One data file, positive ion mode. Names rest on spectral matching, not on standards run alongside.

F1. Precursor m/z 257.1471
140.0681 100 C5H11NNaO2+
Interpretation: Ion formula C10H22N2NaO4+; adduct and structure open. Another ion of the same compound would help confirm this.

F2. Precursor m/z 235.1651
118.0865 100 C5H12NO2+
Interpretation: Ion formula C10H23N2O4+; adduct and structure open.

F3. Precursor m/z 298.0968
61.0114 5 C2H5S+
136.0618 100 C5H6N5+ protonated adenine
Interpretation: Putatively 5'-methylthioadenosine (C11H15N5O3S, [M+H]+): CSCC1OC(n2cnc3c(N)ncnc32)C(O)C1O.

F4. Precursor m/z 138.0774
56.9655 4
95.0242 4
96.0561 42 C4H6N3+
110.0717 9
111.0667 25 C4H7N4+
121.0511 89 C5H5N4+
121.0761 5
122.0713 15
138.0775 100 C5H8N5+ (precursor)
Interpretation: Ion C5H8N5+, likely [M+H]+ of C5H7N5; structure open.
Candidates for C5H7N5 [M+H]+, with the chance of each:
  6,7-dihydro-3H-purin-2-amine, NC1=NCc2[nH]cnc2N1 0.10
  1,4-dihydropyrrolo[2,3-d]imidazole-2,5-diamine, Nc1cc2[nH]c(N)nc2[nH]1 0.06
  other 0.84

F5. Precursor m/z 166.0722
96.0561 1 C4H6N3+
107.0244 2 C5H3N2O+
121.0511 1 C5H5N4+
124.0508 3 C5H6N3O+
125.0347 1
137.0457 1 C5H5N4O+
138.0775 2 C5H8N5+
148.0618 2 C6H6N5+
149.0458 11 C6H5N4O+
166.0723 100 C6H8N5O+ (precursor)
Interpretation: Ion C6H8N5O+, likely [M+H]+ of C6H7N5O; structure open.

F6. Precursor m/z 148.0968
56.0503 23 C3H6N+
58.0659 52 C3H8N+
74.0243 12 C2H4NO2+
74.0607 27 C3H8NO+
84.0450 10 C4H6NO+
100.0761 4 C5H10NO+
102.0554 78 C4H8NO2+
102.0918 100 C5H12NO+
148.0968 55 C6H14NO3+ (precursor)
Interpretation: Ion formula C6H14NO3+; adduct and structure open.

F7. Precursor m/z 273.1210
118.0865 9 C5H12NO2+
156.0421 100 C5H11KNO2+
Interpretation: Ion formula C10H22KN2O4+; adduct and structure open. Another ion of the same compound would help confirm this.

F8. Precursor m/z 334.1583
164.0401 22 C8H8N2S+•
165.0482 100 C8H9N2S+
166.0513 6
170.0559 10
316.1477 69 C17H22N3OS+
317.1318 67 C17H21N2O2S+
334.1583 77 C17H24N3O2S+ (precursor)
Interpretation: Level 4: C17H23N3O2S | [M+H]+.
